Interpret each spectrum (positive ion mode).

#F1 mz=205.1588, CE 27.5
69.0708 = 339 <C5H9+>
79.0550 = 154 <C6H7+>
81.0705 = 140 <C6H9+>
91.0549 = 200 <C7H7+>
93.0705 = 391 <C7H9+>
95.0862 = 379 <C7H11+>
105.0704 = 385 <C8H9+>
107.0860 = 846 <C8H11+ (C6H10O lost)>
115.0546 = 358
117.0703 = 555 <C9H9+ (C5H12O lost)>
119.0859 = 672 <C9H11+ (C5H10O lost)>
121.1015 = 750 <C9H13+ (C5H8O lost)>
131.0859 = 245 <C10H11+ (C4H10O lost)>
133.1014 = 476 <C10H13+ (C4H8O lost)>
135.1171 = 186 <C10H15+ (C4H6O lost)>
145.0650 = 599
145.1013 = 899 <C11H13+ (C3H8O lost)>
147.1171 = 168 <C11H15+ (C3H6O lost)>
155.0604 = 163
159.1171 = 265 <C12H15+ (C2H6O lost)>
161.1328 = 170 <C12H17+ (C2H4O lost)>
163.1120 = 547 <C11H15O+ (C3H6 lost)>
163.1486 = 145 <C12H19+ (C2H2O lost)>
173.0600 = 392
175.1484 = 756 <C13H19+ (CH2O lost)>
177.1639 = 356 <C13H21+ (CO lost)>
187.1483 = 582 <C14H19+ (H2O lost)>
205.1589 = 999 <C14H21O+ (precursor)>
Annotation: Composition C14H21O+; not identified further. Estimated probability 1.00.

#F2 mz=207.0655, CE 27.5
65.0394 = 64 <C5H5+>
79.0550 = 53 <C6H7+>
91.0549 = 544 <C7H7+>
95.0499 = 82 <C6H7O+>
103.0549 = 61 <C8H7+>
105.0706 = 47 <C8H9+>
108.0575 = 46
118.0418 = 63 <C8H6O+•>
119.0495 = 591 <C8H7O+ (C3H4O3 lost)>
119.0859 = 46 <C9H11+ (C2O4 lost)>
121.0652 = 77 <C8H9O+ (C3H2O3 lost)>
123.0445 = 79 <C7H7O2+ (C4H4O2 lost)>
133.0649 = 59 <C9H9O+ (C2H2O3 lost)>
136.0521 = 184 <C8H8O2+•>
146.0365 = 136 <C9H6O2+•>
147.0443 = 474 <C9H7O2+ (C2H4O2 lost)>
149.0236 = 341 <C8H5O3+ (C3H6O lost)>
149.0602 = 53 <C9H9O2+ (C2H2O2 lost)>
151.0756 = 174 <C9H11O2+ (C2O2 lost)>
161.0599 = 58 <C10H9O2+ (CH2O2 lost)>
163.0392 = 105 <C9H7O3+ (C2H4O lost)>
164.0470 = 470 <C9H8O3+•>
174.0314 = 99 <C10H6O3+•>
175.0392 = 249 <C10H7O3+ (CH4O lost)>
179.0705 = 347 <C10H11O3+ (CO lost)>
189.1275 = 44
192.0418 = 164 <C10H8O4+•>
207.0655 = 999 <C11H11O4+ (precursor)>
Annotation: Composition C11H11O4+; not identified further. Estimated probability 1.00.

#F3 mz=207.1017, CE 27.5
91.0549 = 200 <C7H7+>
105.0704 = 98 <C8H9+>
109.0652 = 36
115.0546 = 69 <C9H7+ (C3H8O3 lost)>
118.0416 = 36
119.0495 = 154 <C8H7O+ (C4H8O2 lost)>
119.0859 = 70 <C9H11+ (C3H4O3 lost)>
121.0652 = 51 <C8H9O+ (C4H6O2 lost)>
121.1014 = 41 <C9H13+ (C3H2O3 lost)>
129.0701 = 54 <C10H9+ (C2H6O3 lost)>
131.0494 = 63 <C9H7O+ (C3H8O2 lost)>
133.0650 = 92 <C9H9O+ (C3H6O2 lost)>
146.0729 = 64
147.0442 = 104 <C9H7O2+ (C3H8O lost)>
147.0805 = 77 <C10H11O+ (C2H4O2 lost)>
149.0961 = 78 <C10H13O+ (C2H2O2 lost)>
151.0755 = 96 <C9H11O2+ (C3H4O lost)>
161.0599 = 999 <C10H9O2+ (C2H6O lost)>
161.0961 = 187 <C11H13O+ (CH2O2 lost)>
164.0468 = 35
175.0393 = 90
175.0753 = 86 <C11H11O2+ (CH4O lost)>
176.0834 = 431 <C11H12O2+•>
179.0704 = 43 <C10H11O3+ (C2H4 lost)>
189.0912 = 208 <C12H13O2+ (H2O lost)>
189.1273 = 53
192.0785 = 49
207.1018 = 290 <C12H15O3+ (precursor)>
Annotation: Composition C12H15O3+; not identified further. Estimated probability 1.00.

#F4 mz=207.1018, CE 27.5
91.0548 = 272 <C7H7+>
105.0704 = 102 <C8H9+>
118.0416 = 46
119.0495 = 191 <C8H7O+ (C4H8O2 lost)>
119.0859 = 62 <C9H11+ (C3H4O3 lost)>
121.0651 = 74 <C8H9O+ (C4H6O2 lost)>
129.0701 = 105 <C10H9+ (C2H6O3 lost)>
131.0493 = 91 <C9H7O+ (C3H8O2 lost)>
133.0285 = 48 <C8H5O2+ (C4H10O lost)>
133.0650 = 53 <C9H9O+ (C3H6O2 lost)>
146.0364 = 45
146.0728 = 66
147.0442 = 139 <C9H7O2+ (C3H8O lost)>
147.0806 = 57 <C10H11O+ (C2H4O2 lost)>
148.0521 = 56
149.0234 = 56 <C8H5O3+ (C4H10 lost)>
151.0392 = 71 <C8H7O3+ (C4H8 lost)>
151.0754 = 98 <C9H11O2+ (C3H4O lost)>
161.0599 = 999 <C10H9O2+ (C2H6O lost)>
161.0961 = 216 <C11H13O+ (CH2O2 lost)>
163.0754 = 52 <C10H11O2+ (C2H4O lost)>
164.0468 = 66
174.0676 = 64
175.0392 = 101
179.0341 = 179
179.0704 = 69 <C10H11O3+ (C2H4 lost)>
189.0911 = 317 <C12H13O2+ (H2O lost)>
207.1012 = 85 <C12H15O3+ (precursor)>
Annotation: Composition C12H15O3+; not identified further. Estimated probability 1.00.

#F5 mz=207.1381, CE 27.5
67.0551 = 195 <C5H7+>
79.0550 = 175 <C6H7+>
81.0706 = 226 <C6H9+>
85.0291 = 592 <C4H5O2+>
91.0548 = 988 <C7H7+>
93.0706 = 256 <C7H9+>
95.0861 = 291 <C7H11+>
105.0703 = 622 <C8H9+>
107.0859 = 389 <C8H11+>
109.0653 = 179 <C7H9O+ (C6H10O lost)>
109.1016 = 178 <C8H13+ (C5H6O2 lost)>
119.0495 = 810 <C8H7O+ (C5H12O lost)>
119.0858 = 648 <C9H11+ (C4H8O2 lost)>
121.1015 = 320 <C9H13+ (C4H6O2 lost)>
123.0807 = 312 <C8H11O+ (C5H8O lost)>
123.1171 = 341 <C9H15+ (C4H4O2 lost)>
133.1013 = 218 <C10H13+ (C3H6O2 lost)>
147.0441 = 600
147.0807 = 219 <C10H11O+ (C3H8O lost)>
147.1170 = 573 <C11H15+ (C2H4O2 lost)>
149.0963 = 379 <C10H13O+ (C3H6O lost)>
151.0755 = 176 <C9H11O2+ (C4H8 lost)>
161.0598 = 377
161.1325 = 359 <C12H17+ (CH2O2 lost)>
175.0392 = 700
179.0699 = 179
189.1275 = 490 <C13H17O+ (H2O lost)>
207.1381 = 999 <C13H19O2+ (precursor)>
Annotation: Composition C13H19O2+; not identified further. Estimated probability 0.98.
Possible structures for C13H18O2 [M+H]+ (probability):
- 3,5,5-trimethyl-4-[(E)-3-oxobut-1-enyl]cyclohex-2-en-1-one, CC(=O)C=CC1C(C)=CC(=O)CC1(C)C: 0.08
- 4-Oxo-b-ionone, CC(=O)C=CC1=C(C)C(=O)CCC1(C)C: 0.03
- not listed: 0.89

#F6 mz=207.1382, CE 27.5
55.0550 = 58 <C4H7+>
67.0552 = 285 <C5H7+>
81.0707 = 87 <C6H9+>
85.0291 = 63 <C4H5O2+>
85.0655 = 110 <C5H9O+>
91.0549 = 126 <C7H7+>
93.0706 = 130 <C7H9+>
95.0496 = 60 <C6H7O+>
95.0861 = 999 <C7H11+>
105.0704 = 210 <C8H9+>
107.0859 = 218 <C8H11+>
109.0653 = 68 <C7H9O+ (C6H10O lost)>
113.0601 = 52 <C6H9O2+ (C7H10 lost)>
119.0859 = 296 <C9H11+ (C4H8O2 lost)>
121.1014 = 187 <C9H13+ (C4H6O2 lost)>
123.0808 = 586 <C8H11O+ (C5H8O lost)>
123.1171 = 121 <C9H15+ (C4H4O2 lost)>
131.0859 = 73 <C10H11+ (C3H8O2 lost)>
133.1015 = 91 <C10H13+ (C3H6O2 lost)>
137.0963 = 70 <C9H13O+ (C4H6O lost)>
147.0803 = 109 <C10H11O+ (C3H8O lost)>
147.1171 = 167 <C11H15+ (C2H4O2 lost)>
149.0963 = 538 <C10H13O+ (C3H6O lost)>
161.1326 = 182 <C12H17+ (CH2O2 lost)>
165.1275 = 117 <C11H17O+ (C2H2O lost)>
171.1171 = 60 <C13H15+ (2 H2O lost)>
189.1276 = 233 <C13H17O+ (H2O lost)>
207.1381 = 423 <C13H19O2+ (precursor)>
Annotation: Composition C13H19O2+; not identified further. Estimated probability 1.00.
Possible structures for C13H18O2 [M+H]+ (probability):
- 4-Oxo-b-ionone, CC(=O)C=CC1=C(C)C(=O)CCC1(C)C: 0.08
- 3,5,5-trimethyl-4-[(E)-3-oxobut-1-enyl]cyclohex-2-en-1-one, CC(=O)C=CC1C(C)=CC(=O)CC1(C)C: 0.05
- not listed: 0.87

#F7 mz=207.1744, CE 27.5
55.0550 = 68 <C4H7+>
57.0343 = 57 <C3H5O+>
67.0552 = 80 <C5H7+>
69.0707 = 73 <C5H9+>
70.0724 = 57
79.0551 = 94 <C6H7+>
81.0706 = 184 <C6H9+>
85.0653 = 64 <C5H9O+>
91.0548 = 150 <C7H7+>
93.0704 = 326 <C7H9+>
95.0862 = 313 <C7H11+>
105.0704 = 283 <C8H9+>
107.0860 = 685 <C8H11+>
109.1016 = 155 <C8H13+ (C6H10O lost)>
119.0859 = 483 <C9H11+ (C5H12O lost)>
121.1014 = 143 <C9H13+ (C5H10O lost)>
123.0806 = 72 <C8H11O+ (C6H12 lost)>
123.1170 = 80 <C9H15+ (C5H8O lost)>
133.1013 = 460 <C10H13+ (C4H10O lost)>
135.1170 = 999 <C10H15+ (C4H8O lost)>
137.0964 = 128 <C9H13O+ (C5H10 lost)>
147.1168 = 370 <C11H15+ (C3H8O lost)>
149.1329 = 114 <C11H17+ (C3H6O lost)>
151.1118 = 175 <C10H15O+ (C4H8 lost)>
161.1326 = 69 <C12H17+ (C2H6O lost)>
163.1482 = 144 <C12H19+ (C2H4O lost)>
189.1639 = 986 <C14H21+ (H2O lost)>
207.1746 = 703 <C14H23O+ (precursor)>
Annotation: Composition C14H23O+; not identified further. Estimated probability 1.00.

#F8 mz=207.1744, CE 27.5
55.0551 = 63 <C4H7+>
67.0548 = 117 <C5H7+>
69.0707 = 111 <C5H9+>
79.0548 = 67 <C6H7+>
81.0706 = 200 <C6H9+>
83.0861 = 60 <C6H11+>
85.0655 = 63 <C5H9O+>
91.0549 = 150 <C7H7+>
93.0706 = 262 <C7H9+>
95.0861 = 299 <C7H11+>
105.0703 = 270 <C8H9+>
107.0860 = 567 <C8H11+>
109.1017 = 161 <C8H13+ (C6H10O lost)>
115.9646 = 62
119.0858 = 327 <C9H11+ (C5H12O lost)>
121.1014 = 119 <C9H13+ (C5H10O lost)>
123.0808 = 97 <C8H11O+ (C6H12 lost)>
123.1171 = 97 <C9H15+ (C5H8O lost)>
133.1014 = 445 <C10H13+ (C4H10O lost)>
135.1169 = 999 <C10H15+ (C4H8O lost)>
137.0963 = 133 <C9H13O+ (C5H10 lost)>
147.1170 = 319 <C11H15+ (C3H8O lost)>
149.1327 = 77 <C11H17+ (C3H6O lost)>
151.1117 = 196 <C10H15O+ (C4H8 lost)>
161.1326 = 76 <C12H17+ (C2H6O lost)>
163.1484 = 122 <C12H19+ (C2H4O lost)>
189.1638 = 901 <C14H21+ (H2O lost)>
207.1743 = 536 <C14H23O+ (precursor)>
Annotation: Composition C14H23O+; not identified further. Estimated probability 1.00.

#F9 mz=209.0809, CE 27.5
53.0396 = 84 <C4H5+>
55.0188 = 156 <C3H3O+>
65.0394 = 105 <C5H5+>
75.0449 = 92 <C3H7O2+>
78.0471 = 142 <C6H6+•>
79.0549 = 75 <C6H7+>
85.0291 = 94 <C4H5O2+>
89.0392 = 76 <C7H5+>
91.0549 = 469 <C7H7+>
93.0341 = 325 <C6H5O+>
93.0705 = 185 <C7H9+>
95.0497 = 143 <C6H7O+>
97.0653 = 119 <C6H9O+>
103.0547 = 186 <C8H7+>
106.0418 = 802 <C7H6O+•>
121.0651 = 868 <C8H9O+ (C3H4O3 lost)>
125.0601 = 207 <C7H9O2+ (C4H4O2 lost)>
131.0493 = 92 <C9H7O+ (C2H6O3 lost)>
134.0363 = 153 <C8H6O2+•>
137.0598 = 100 <C8H9O2+ (C3H4O2 lost)>
145.0285 = 91 <C9H5O2+ (C2H8O2 lost)>
148.0518 = 73
149.0599 = 999 <C9H9O2+ (C2H4O2 lost)>
153.0913 = 165 <C9H13O2+ (C2O2 lost)>
177.0549 = 417 <C10H9O3+ (CH4O lost)>
181.0861 = 213 <C10H13O3+ (CO lost)>
191.0707 = 73 <C11H11O3+ (H2O lost)>
209.0817 = 197 <C11H13O4+ (precursor)>
Annotation: Composition C11H13O4+; not identified further. Estimated probability 1.00.

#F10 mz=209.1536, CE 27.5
55.0551 = 690 <C4H7+>
69.0341 = 64 <C4H5O+>
69.0705 = 85 <C5H9+>
81.0706 = 157 <C6H9+>
83.0498 = 999 <C5H7O+>
83.0862 = 364 <C6H11+>
91.0548 = 86 <C7H7+>
93.0705 = 206 <C7H9+>
95.0497 = 233 <C6H7O+>
95.0861 = 102 <C7H11+>
97.0654 = 89 <C6H9O+>
97.1019 = 94 <C7H13+>
105.0705 = 72 <C8H9+>
107.0860 = 283 <C8H11+>
109.0652 = 206 <C7H9O+>
109.1015 = 219 <C8H13+>
111.0810 = 115 <C7H11O+ (C6H10O lost)>
121.1015 = 369 <C9H13+ (C4H8O2 lost)>
123.1172 = 122 <C9H15+ (C4H6O2 lost)>
125.0964 = 119 <C8H13O+ (C5H8O lost)>
133.1011 = 68 <C10H13+ (C3H8O2 lost)>
149.1329 = 89 <C11H17+ (C2H4O2 lost)>
151.1119 = 350 <C10H15O+ (C3H6O lost)>
153.0915 = 107 <C9H13O2+ (C4H8 lost)>
167.1433 = 741 <C11H19O+ (C2H2O lost)>
177.0545 = 63
191.1432 = 79 <C13H19O+ (H2O lost)>
209.1537 = 367 <C13H21O2+ (precursor)>
Annotation: Composition C13H21O2+; not identified further. Estimated probability 1.00.

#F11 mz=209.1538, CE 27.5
55.0551 = 616 <C4H7+>
69.0707 = 298 <C5H9+>
79.0550 = 221 <C6H7+>
81.0708 = 333 <C6H9+>
83.0499 = 914 <C5H7O+>
83.0862 = 275 <C6H11+>
91.0549 = 311 <C7H7+>
93.0705 = 520 <C7H9+>
95.0497 = 527 <C6H7O+>
95.0862 = 288 <C7H11+>
105.0706 = 253 <C8H9+>
107.0860 = 755 <C8H11+>
109.0653 = 960 <C7H9O+>
109.1017 = 370 <C8H13+>
121.0651 = 202 <C8H9O+ (C5H12O lost)>
121.1016 = 674 <C9H13+ (C4H8O2 lost)>
123.1172 = 224 <C9H15+ (C4H6O2 lost)>
125.0963 = 455 <C8H13O+ (C5H8O lost)>
133.1013 = 490 <C10H13+ (C3H8O2 lost)>
135.0804 = 315 <C9H11O+ (C4H10O lost)>
149.0964 = 808 <C10H13O+ (C3H8O lost)>
149.1326 = 282 <C11H17+ (C2H4O2 lost)>
151.1118 = 620 <C10H15O+ (C3H6O lost)>
153.0910 = 273 <C9H13O2+ (C4H8 lost)>
167.1438 = 355 <C11H19O+ (C2H2O lost)>
173.1329 = 250 <C13H17+ (2 H2O lost)>
191.1433 = 488 <C13H19O+ (H2O lost)>
209.1538 = 999 <C13H21O2+ (precursor)>
Annotation: Composition C13H21O2+; not identified further. Estimated probability 1.00.

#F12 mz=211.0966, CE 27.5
67.0551 = 88 <C5H7+>
79.0550 = 108 <C6H7+>
81.0705 = 88 <C6H9+>
91.0549 = 193 <C7H7+>
93.0705 = 140 <C7H9+>
95.0498 = 71 <C6H7O+>
95.0860 = 69 <C7H11+>
103.0548 = 134 <C8H7+>
105.0704 = 204 <C8H9+>
109.1017 = 125 <C8H13+>
118.0417 = 64
119.0495 = 56 <C8H7O+ (C3H8O3 lost)>
121.0651 = 188 <C8H9O+ (C3H6O3 lost)>
123.0444 = 281 <C7H7O2+ (C4H8O2 lost)>
123.0807 = 64 <C8H11O+ (C3H4O3 lost)>
133.0650 = 123 <C9H9O+ (C2H6O3 lost)>
135.1172 = 76
137.0600 = 64 <C8H9O2+ (C3H6O2 lost)>
149.0600 = 302 <C9H9O2+ (C2H6O2 lost)>
150.0676 = 64
151.0755 = 134 <C9H11O2+ (C2H4O2 lost)>
165.0914 = 65 <C10H13O2+ (CH2O2 lost)>
166.0627 = 63
167.0705 = 999 <C9H11O3+ (C2H4O lost)>
179.0704 = 410 <C10H11O3+ (CH4O lost)>
181.0861 = 223 <C10H13O3+ (CH2O lost)>
193.0862 = 175 <C11H13O3+ (H2O lost)>
211.0962 = 114 <C11H15O4+ (precursor)>
Annotation: Composition C11H15O4+; not identified further. Estimated probability 1.00.

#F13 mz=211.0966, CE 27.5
55.0552 = 55 <C4H7+>
67.0551 = 58 <C5H7+>
69.0707 = 43 <C5H9+>
78.0470 = 37
79.0550 = 65 <C6H7+>
81.0343 = 79 <C5H5O+>
81.0706 = 106 <C6H9+>
83.0499 = 50 <C5H7O+>
83.0862 = 42 <C6H11+>
91.0549 = 103 <C7H7+>
93.0705 = 57 <C7H9+>
95.0498 = 58 <C6H7O+>
95.0862 = 57 <C7H11+>
105.0703 = 81 <C8H9+>
109.1016 = 61 <C8H13+>
119.0861 = 52 <C9H11+ (C2H4O4 lost)>
121.0650 = 44 <C8H9O+ (C3H6O3 lost)>
123.0444 = 134 <C7H7O2+ (C4H8O2 lost)>
147.1172 = 44
149.0597 = 64 <C9H9O2+ (C2H6O2 lost)>
151.0394 = 38
151.0756 = 42 <C9H11O2+ (C2H4O2 lost)>
167.0705 = 999 <C9H11O3+ (C2H4O lost)>
169.1012 = 62
179.0707 = 115 <C10H11O3+ (CH4O lost)>
181.0861 = 39
193.0862 = 41 <C11H13O3+ (H2O lost)>
193.1229 = 38
Annotation: C11H15O4+; most likely C11H14O4 as [M+H]+. No structure assigned. Estimated probability 0.81.

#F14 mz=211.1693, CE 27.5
55.0552 = 188 <C4H7+>
67.0551 = 312 <C5H7+>
69.0707 = 169 <C5H9+>
79.0551 = 113 <C6H7+>
81.0706 = 331 <C6H9+>
83.0861 = 117 <C6H11+>
93.0705 = 259 <C7H9+>
95.0861 = 599 <C7H11+>
105.0703 = 158 <C8H9+>
107.0860 = 305 <C8H11+>
109.0653 = 109 <C7H9O+>
109.1016 = 999 <C8H13+>
111.0809 = 427 <C7H11O+>
119.0859 = 467
121.1014 = 270 <C9H13+ (C4H10O2 lost)>
123.0807 = 493 <C8H11O+ (C5H12O lost)>
123.1172 = 173 <C9H15+ (C4H8O2 lost)>
133.1014 = 450 <C10H13+ (C3H10O2 lost)>
135.1169 = 428 <C10H15+ (C3H8O2 lost)>
137.0962 = 983 <C9H13O+ (C4H10O lost)>
138.1039 = 117
149.1328 = 140 <C11H17+ (C2H6O2 lost)>
151.1479 = 116 <C11H19+ (C2H4O2 lost)>
165.1278 = 119 <C11H17O+ (C2H6O lost)>
175.1483 = 509 <C13H19+ (2 H2O lost)>
179.0703 = 114
193.1588 = 303 <C13H21O+ (H2O lost)>
211.1692 = 274 <C13H23O2+ (precursor)>
Annotation: Composition C13H23O2+; not identified further. Estimated probability 1.00.

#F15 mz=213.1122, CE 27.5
78.0472 = 29
79.0550 = 91 <C6H7+>
91.0549 = 50 <C7H7+>
95.0496 = 27
103.0548 = 85 <C8H7+>
105.0704 = 55 <C8H9+>
107.0496 = 612 <C7H7O+>
115.0546 = 44 <C9H7+ (C2H10O4 lost)>
120.0571 = 20
123.0444 = 62 <C7H7O2+ (C4H10O2 lost)>
124.0524 = 37
131.0495 = 24
135.0807 = 147 <C9H11O+ (C2H6O3 lost)>
152.0468 = 23
154.0625 = 35
163.0756 = 264 <C10H11O2+ (CH6O2 lost)>
167.0705 = 999 <C9H11O3+ (C2H6O lost)>
180.0785 = 34
195.1018 = 145 <C11H15O3+ (H2O lost)>
213.1120 = 21 <C11H17O4+ (precursor)>
Annotation: Composition C11H17O4+; not identified further. Estimated probability 1.00.

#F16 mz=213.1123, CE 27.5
78.0471 = 22
79.0550 = 81 <C6H7+>
91.0549 = 36
95.0498 = 28
103.0547 = 74 <C8H7+>
105.0704 = 46 <C8H9+>
106.0417 = 20
107.0496 = 567 <C7H7O+>
115.0547 = 40 <C9H7+ (C2H10O4 lost)>
120.0571 = 22
123.0443 = 62 <C7H7O2+ (C4H10O2 lost)>
124.0523 = 30
135.0806 = 147 <C9H11O+ (C2H6O3 lost)>
163.0755 = 271 <C10H11O2+ (CH6O2 lost)>
167.0705 = 999 <C9H11O3+ (C2H6O lost)>
180.0783 = 30
195.1018 = 141 <C11H15O3+ (H2O lost)>
213.1125 = 24 <C11H17O4+ (precursor)>
Annotation: Composition C11H17O4+; not identified further. Estimated probability 1.00.

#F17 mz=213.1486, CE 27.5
55.0552 = 191 <C4H7+>
57.0708 = 123 <C4H9+>
67.0550 = 52 <C5H7+>
69.0707 = 50 <C5H9+>
79.0550 = 59 <C6H7+>
81.0706 = 78 <C6H9+>
83.0499 = 93 <C5H7O+>
85.0654 = 58 <C5H9O+>
91.0548 = 61 <C7H7+>
93.0704 = 154 <C7H9+>
95.0862 = 125 <C7H11+>
97.0655 = 55 <C6H9O+>
105.0704 = 81 <C8H9+>
107.0860 = 228 <C8H11+>
111.0445 = 999 <C6H7O2+>
119.0858 = 79 <C9H11+ (C3H10O3 lost)>
125.0600 = 291 <C7H9O2+ (C5H12O lost)>
135.0807 = 136 <C9H11O+ (C3H10O2 lost)>
135.1170 = 229 <C10H15+ (C2H6O3 lost)>
139.0756 = 47 <C8H11O2+ (C4H10O lost)>
143.0856 = 168 <C11H11+ (CH10O3 lost)>
145.1012 = 170 <C11H13+ (CH8O3 lost)>
153.1276 = 50 <C10H17O+ (C2H4O2 lost)>
157.1014 = 177
163.1118 = 216 <C11H15O+ (CH6O2 lost)>
171.1171 = 123
181.1224 = 371 <C11H17O2+ (CH4O lost)>
195.1383 = 58 <C12H19O2+ (H2O lost)>
Annotation: Composition C12H21O3+; not identified further. Estimated probability 1.00.

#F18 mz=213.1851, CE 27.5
55.0552 = 98 <C4H7+>
67.0551 = 72 <C5H7+>
69.0708 = 189 <C5H9+>
71.0499 = 51 <C4H7O+>
79.0550 = 70 <C6H7+>
81.0707 = 208 <C6H9+>
83.0863 = 96 <C6H11+>
85.0653 = 45 <C5H9O+>
93.0706 = 179 <C7H9+>
95.0862 = 383 <C7H11+>
97.1018 = 80 <C7H13+>
99.0810 = 355 <C6H11O+>
105.0702 = 46 <C8H9+>
107.0497 = 91
107.0861 = 376 <C8H11+>
109.1018 = 124 <C8H13+>
111.0809 = 170 <C7H11O+>
121.1016 = 609
125.0963 = 65 <C8H13O+ (C5H12O lost)>
127.0393 = 63
135.1169 = 118 <C10H15+ (C3H10O2 lost)>
137.1329 = 88 <C10H17+ (C3H8O2 lost)>
149.1327 = 52 <C11H17+ (C2H8O2 lost)>
163.0749 = 58
167.0706 = 202
177.1640 = 999 <C13H21+ (2 H2O lost)>
195.1749 = 150 <C13H23O+ (H2O lost)>
213.1852 = 122 <C13H25O2+ (precursor)>
Annotation: Composition C13H25O2+; not identified further. Estimated probability 1.00.

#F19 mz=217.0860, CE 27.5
55.0552 = 85 <C4H7+>
83.0499 = 130 <C5H7O+>
89.0605 = 29
101.0604 = 53 <C5H9O2+>
104.0625 = 23
105.0706 = 24
111.0445 = 174 <C6H7O2+>
113.0600 = 21
127.0754 = 26
128.0623 = 249 <C10H8+•>
129.0549 = 31
129.0702 = 29
131.0494 = 31
155.0704 = 240
156.0571 = 868 <C11H8O+•>
157.0654 = 23
173.0600 = 57 <C11H9O2+ (C2H4O lost)>
173.0812 = 132
174.0673 = 31
184.0520 = 109 <C12H8O2+•>
202.0626 = 206 <C12H10O3+•>
217.0864 = 999 <C13H13O3+ (precursor)>
Annotation: Composition C13H13O3+; not identified further. Estimated probability 0.99.

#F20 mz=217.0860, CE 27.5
55.0551 = 119 <C4H7+>
83.0498 = 179 <C5H7O+>
89.0603 = 32
91.0546 = 28
95.0861 = 35
101.0603 = 73 <C5H9O2+>
104.0624 = 27
105.0705 = 43 <C8H9+>
107.0858 = 25
111.0444 = 256 <C6H7O2+>
113.0603 = 28
119.0860 = 33
127.0752 = 28
128.0623 = 255 <C10H8+•>
129.0551 = 30
131.0493 = 28
131.0859 = 32
133.1011 = 40 <C10H13+ (C3O3 lost)>
147.1169 = 32
155.0704 = 347
156.0571 = 960 <C11H8O+•>
173.0600 = 63 <C11H9O2+ (C2H4O lost)>
173.0811 = 173
174.0679 = 38
184.0522 = 118 <C12H8O2+•>
199.1482 = 27
202.0625 = 238 <C12H10O3+•>
217.0865 = 999 <C13H13O3+ (precursor)>
Annotation: Composition C13H13O3+; not identified further. Estimated probability 0.99.

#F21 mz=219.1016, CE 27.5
79.0549 = 31 <C6H7+>
83.0499 = 35 <C5H7O+>
91.0548 = 132 <C7H7+>
93.0704 = 28 <C7H9+>
103.0547 = 330 <C8H7+>
104.0627 = 36
105.0704 = 61 <C8H9+>
107.0859 = 130 <C8H11+>
115.0546 = 93 <C9H7+>
117.0703 = 66 <C9H9+>
119.0859 = 40 <C9H11+>
128.0623 = 30
129.0700 = 36 <C10H9+ (C3H6O3 lost)>
131.0493 = 377 <C9H7O+ (C4H8O2 lost)>
131.0856 = 42 <C10H11+ (C3H4O3 lost)>
132.0574 = 50 <C9H8O+•>
133.1013 = 31 <C10H13+ (C3H2O3 lost)>
135.0806 = 330 <C9H11O+ (C4H4O2 lost)>
145.0649 = 54 <C10H9O+ (C3H6O2 lost)>
147.0806 = 65 <C10H11O+ (C3H4O2 lost)>
159.0442 = 208 <C10H7O2+ (C3H8O lost)>
160.0521 = 59 <C10H8O2+•>
161.0599 = 35 <C10H9O2+ (C3H6O lost)>
173.1328 = 41
174.0677 = 130 <C11H10O2+•>
175.0755 = 351 <C11H11O2+ (C2H4O lost)>
187.0390 = 174
219.1016 = 999 <C13H15O3+ (precursor)>
Annotation: Composition C13H15O3+; not identified further. Estimated probability 1.00.

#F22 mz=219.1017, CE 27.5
79.0550 = 33 <C6H7+>
91.0548 = 107 <C7H7+>
103.0547 = 182 <C8H7+>
104.0626 = 36 <C8H8+•>
105.0704 = 42 <C8H9+>
115.0545 = 94 <C9H7+>
117.0703 = 81 <C9H9+>
119.0858 = 38 <C9H11+>
129.0701 = 46 <C10H9+ (C3H6O3 lost)>
131.0494 = 241 <C9H7O+ (C4H8O2 lost)>
131.0856 = 51 <C10H11+ (C3H4O3 lost)>
132.0573 = 53 <C9H8O+•>
133.1011 = 28 <C10H13+ (C3H2O3 lost)>
141.0699 = 30 <C11H9+ (C2H6O3 lost)>
145.0649 = 55 <C10H9O+ (C3H6O2 lost)>
147.0805 = 61 <C10H11O+ (C3H4O2 lost)>
158.0728 = 28
159.0442 = 109 <C10H7O2+ (C3H8O lost)>
159.0806 = 37 <C11H11O+ (C2H4O2 lost)>
160.0521 = 68 <C10H8O2+•>
161.0598 = 30 <C10H9O2+ (C3H6O lost)>
174.0677 = 159 <C11H10O2+•>
175.0755 = 334 <C11H11O2+ (C2H4O lost)>
187.0392 = 81
189.0911 = 64 <C12H13O2+ (CH2O lost)>
201.0911 = 35 <C13H13O2+ (H2O lost)>
203.1432 = 35
219.1016 = 999 <C13H15O3+ (precursor)>
Annotation: Composition C13H15O3+; not identified further. Estimated probability 1.00.

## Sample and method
Species named by the depositors: Rosa multiflora
Acquired on: Q Exactive
Title: Reference metabolome of Rosa multiflora, several tissues, redundant spectra removed
